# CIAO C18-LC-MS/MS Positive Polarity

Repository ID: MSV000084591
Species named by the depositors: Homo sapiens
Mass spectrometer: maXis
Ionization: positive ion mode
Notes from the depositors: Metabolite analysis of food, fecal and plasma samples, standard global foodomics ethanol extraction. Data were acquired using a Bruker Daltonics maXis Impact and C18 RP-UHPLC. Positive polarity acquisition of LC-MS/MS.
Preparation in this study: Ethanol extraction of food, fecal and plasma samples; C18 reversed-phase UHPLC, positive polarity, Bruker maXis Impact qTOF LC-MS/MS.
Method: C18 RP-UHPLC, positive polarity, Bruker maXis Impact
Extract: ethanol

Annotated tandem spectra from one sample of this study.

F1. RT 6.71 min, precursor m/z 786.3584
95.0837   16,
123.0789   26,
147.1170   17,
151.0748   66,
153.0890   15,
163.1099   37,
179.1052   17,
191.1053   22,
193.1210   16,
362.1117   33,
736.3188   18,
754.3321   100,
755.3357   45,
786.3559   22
Tentative: Rifaximin (C43H51N3O11, [M+H]+), C1=CC=C(C)C(=O)Nc2c(O)c3c(O)c(C)c4c(c3c3nc5cc(C)ccn5c23)C(=O)C(C)(OC=CC(OC)C(C)C(OC(C)=O)C(C)C(O)C(C)C(O)C1C)O4, or a close isomer.
Peak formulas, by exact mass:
- 786.3559 = C43H52N3O11+ (precursor)
- 754.3321 = C42H48N3O10+ (loss of CH4O)
- 362.1117 = C20H16N3O4+
- 193.1210 = C12H17O2+
- 191.1053 = C12H15O2+
- 179.1052 = C11H15O2+
- 163.1099 = C11H15O+
- 153.0890 = C9H13O2+
- 151.0748 = C9H11O2+
- 95.0837 = C7H11+

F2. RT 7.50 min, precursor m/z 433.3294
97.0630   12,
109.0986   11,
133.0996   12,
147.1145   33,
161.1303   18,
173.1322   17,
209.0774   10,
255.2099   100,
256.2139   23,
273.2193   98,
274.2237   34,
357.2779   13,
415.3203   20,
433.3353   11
Ion C27H45O4+, likely [M+H]+ of C27H44O4; structure open.
Peak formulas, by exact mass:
- 357.2779 = C24H37O2+ (loss of C3H8O2)
- 273.2193 = C19H29O+
- 255.2099 = C19H27+
- 173.1322 = C13H17+
- 161.1303 = C12H17+
- 147.1145 = C11H15+
- 133.0996 = C10H13+
- 97.0630 = C6H9O+

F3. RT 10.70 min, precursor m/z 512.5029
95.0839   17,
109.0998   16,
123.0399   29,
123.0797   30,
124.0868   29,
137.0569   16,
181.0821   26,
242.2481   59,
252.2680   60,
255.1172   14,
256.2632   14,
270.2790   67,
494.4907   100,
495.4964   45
Ion C32H66NO3+, likely [M+H]+ of C32H65NO3; structure open.
Peak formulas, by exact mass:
- 494.4907 = C32H64NO2+ (loss of H2O)
- 252.2680 = C17H34N+
- 109.0998 = C8H13+
- 95.0839 = C7H11+

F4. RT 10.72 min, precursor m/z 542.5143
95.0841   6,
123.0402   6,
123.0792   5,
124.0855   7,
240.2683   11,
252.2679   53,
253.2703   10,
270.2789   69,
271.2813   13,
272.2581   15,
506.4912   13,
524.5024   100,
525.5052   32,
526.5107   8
Ion C33H68NO4+, likely [M+H]+ of C33H67NO4; structure open.
Peak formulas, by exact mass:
- 524.5024 = C33H66NO3+ (loss of H2O)
- 506.4912 = C33H64NO2+ (loss of 2 H2O)
- 252.2679 = C17H34N+
- 95.0841 = C7H11+

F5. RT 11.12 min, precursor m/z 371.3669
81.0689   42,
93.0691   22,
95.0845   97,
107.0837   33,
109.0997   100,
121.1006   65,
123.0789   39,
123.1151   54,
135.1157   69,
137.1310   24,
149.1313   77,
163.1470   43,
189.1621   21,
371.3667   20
Composition C27H47+; not identified further.
Peak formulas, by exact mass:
- 371.3667 = C27H47+ (precursor)
- 189.1621 = C14H21+
- 163.1470 = C12H19+
- 149.1313 = C11H17+
- 137.1310 = C10H17+
- 135.1157 = C10H15+
- 123.1151 = C9H15+
- 121.1006 = C9H13+
- 109.0997 = C8H13+
- 107.0837 = C8H11+
- 95.0845 = C7H11+
- 93.0691 = C7H9+
- 81.0689 = C6H9+

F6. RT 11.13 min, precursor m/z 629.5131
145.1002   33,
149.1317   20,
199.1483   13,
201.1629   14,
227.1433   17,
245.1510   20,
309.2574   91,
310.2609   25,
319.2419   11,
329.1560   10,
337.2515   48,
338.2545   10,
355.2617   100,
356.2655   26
Ion C40H69O5+, likely [M+H]+ of C40H68O5; structure open.
Peak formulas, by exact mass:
- 355.2617 = C24H35O2+
- 337.2515 = C24H33O+
- 245.1510 = C16H21O2+
- 201.1629 = C15H21+
- 149.1317 = C11H17+
- 145.1002 = C11H13+
Chance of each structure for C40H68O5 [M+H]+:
- CCCCCCCCCCCCCCCC(=O)OC1CCC2(C)C(CCC3C2CC(=O)C2(C)C(C(C)CCC(=O)O)CCC32)C1 (in silico), p=0.17
- not listed, p=0.83
